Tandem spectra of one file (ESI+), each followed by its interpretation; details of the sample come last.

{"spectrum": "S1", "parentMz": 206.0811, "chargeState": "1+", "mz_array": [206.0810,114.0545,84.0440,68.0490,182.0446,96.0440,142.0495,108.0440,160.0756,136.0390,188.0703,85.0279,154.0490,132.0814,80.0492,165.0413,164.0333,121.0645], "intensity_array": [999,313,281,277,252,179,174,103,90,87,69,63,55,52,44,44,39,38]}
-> The ion is C11H12NO3+. RT 1.5 min.
Assigned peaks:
68.0490: C4H6N+
80.0492: C5H6N+
84.0440: C4H6NO+
85.0279: C4H5O2+
96.0440: C5H6NO+
108.0440: C6H6NO+ (C5H6O2 lost)
114.0545: C5H8NO2+ (C6H4O lost)
121.0645: C8H9O+ (C3H3NO2 lost)
132.0814: C9H10N+ (C2H2O3 lost)
136.0390: C7H6NO2+ (C4H6O lost)
142.0495: C6H8NO3+ (C5H4 lost)
154.0490: C7H8NO3+ (C4H4 lost)
160.0756: C10H10NO+ (CH2O2 lost)
164.0333: C8H6NO3+ (C3H6 lost)
165.0413: C8H7NO3+•
188.0703: C11H10NO2+ (H2O lost)
206.0810: C11H12NO3+ precursor

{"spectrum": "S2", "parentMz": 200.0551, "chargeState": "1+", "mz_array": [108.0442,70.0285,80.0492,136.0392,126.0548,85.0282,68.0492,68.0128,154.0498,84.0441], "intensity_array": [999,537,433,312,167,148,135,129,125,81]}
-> The ion is C8H10NO5+. RT 1.6 min.
Assigned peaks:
68.0128: C3H2NO+
68.0492: C4H6N+
70.0285: C3H4NO+
80.0492: C5H6N+
84.0441: C4H6NO+
85.0282: C4H5O2+
108.0442: C6H6NO+ (C2H4O4 lost)
126.0548: C6H8NO2+ (C2H2O3 lost)
136.0392: C7H6NO2+ (CH2O2 + H2O lost)
154.0498: C7H8NO3+ (CH2O2 lost)

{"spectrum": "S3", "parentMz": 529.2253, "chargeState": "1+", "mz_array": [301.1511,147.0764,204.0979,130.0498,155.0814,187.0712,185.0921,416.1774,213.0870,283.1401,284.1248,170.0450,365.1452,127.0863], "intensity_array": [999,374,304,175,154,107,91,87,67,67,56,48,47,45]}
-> C21H33N6O10+; most likely C21H32N6O10 as [M+H]+. No structure assigned. RT 1.6 min.
Possible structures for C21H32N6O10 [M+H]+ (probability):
CC(=O)NC(C)C(=O)NC(CC(=O)O)C(=O)N1CCCC1C(=O)NCC(=O)NC(CCC(N)=O)C(=O)O (in silico) (0.22)
other (0.78)
Assigned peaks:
127.0863: C6H11N2O+
130.0498: C5H8NO3+
147.0764: C5H11N2O3+
155.0814: C7H11N2O2+
185.0921: C8H13N2O3+
187.0712: C7H11N2O4+
204.0979: C7H14N3O4+
213.0870: C9H13N2O4+
283.1401: C12H19N4O4+
301.1511: C12H21N4O5+
365.1452: C16H21N4O6+
416.1774: C16H26N5O8+

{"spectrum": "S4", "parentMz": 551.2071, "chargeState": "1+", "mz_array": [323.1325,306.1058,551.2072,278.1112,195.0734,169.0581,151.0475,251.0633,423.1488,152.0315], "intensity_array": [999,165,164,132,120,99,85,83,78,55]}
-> C21H32N6NaO10+; most likely C21H32N6O10 as [M+Na]+. No structure assigned. Class: Polypeptides. This ion alone may not settle the call. RT 1.6 min.
Assigned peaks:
151.0475: C5H8N2NaO2+
152.0315: C5H7NNaO3+
169.0581: C5H10N2NaO3+
195.0734: C7H12N2NaO3+
251.0633: C9H12N2NaO5+
278.1112: C11H17N3NaO4+
306.1058: C12H17N3NaO5+
423.1488: C16H24N4NaO8+
551.2072: C21H32N6NaO10+ precursor

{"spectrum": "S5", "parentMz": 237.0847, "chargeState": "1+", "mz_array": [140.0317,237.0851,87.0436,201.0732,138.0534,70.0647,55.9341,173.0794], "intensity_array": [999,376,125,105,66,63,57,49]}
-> C9H14N2NaO4+; most likely C9H14N2O4 as [M+Na]+. No structure assigned. RT 1.6 min.
Possible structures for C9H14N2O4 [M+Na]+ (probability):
1-(2-acetamidoacetyl)pyrrolidine-2-carboxylic acid, CC(=O)NCC(=O)N1CCCC1C(=O)O (0.10)
CC(NC=O)C(=O)N1CCCC1C(=O)O (in silico) (0.04)
other (0.86)
Assigned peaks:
70.0647: C4H8N+
87.0436: C4H7O2+
140.0317: C4H7NNaO3+ (C5H7NO lost)
237.0851: C9H14N2NaO4+ precursor

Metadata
Organism: Amycolatopsis japonicum
Mass spectrometer: Orbitrap ID-X
Preparation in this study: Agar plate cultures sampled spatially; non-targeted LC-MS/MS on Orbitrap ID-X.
Run details: setting: agar plate
Study: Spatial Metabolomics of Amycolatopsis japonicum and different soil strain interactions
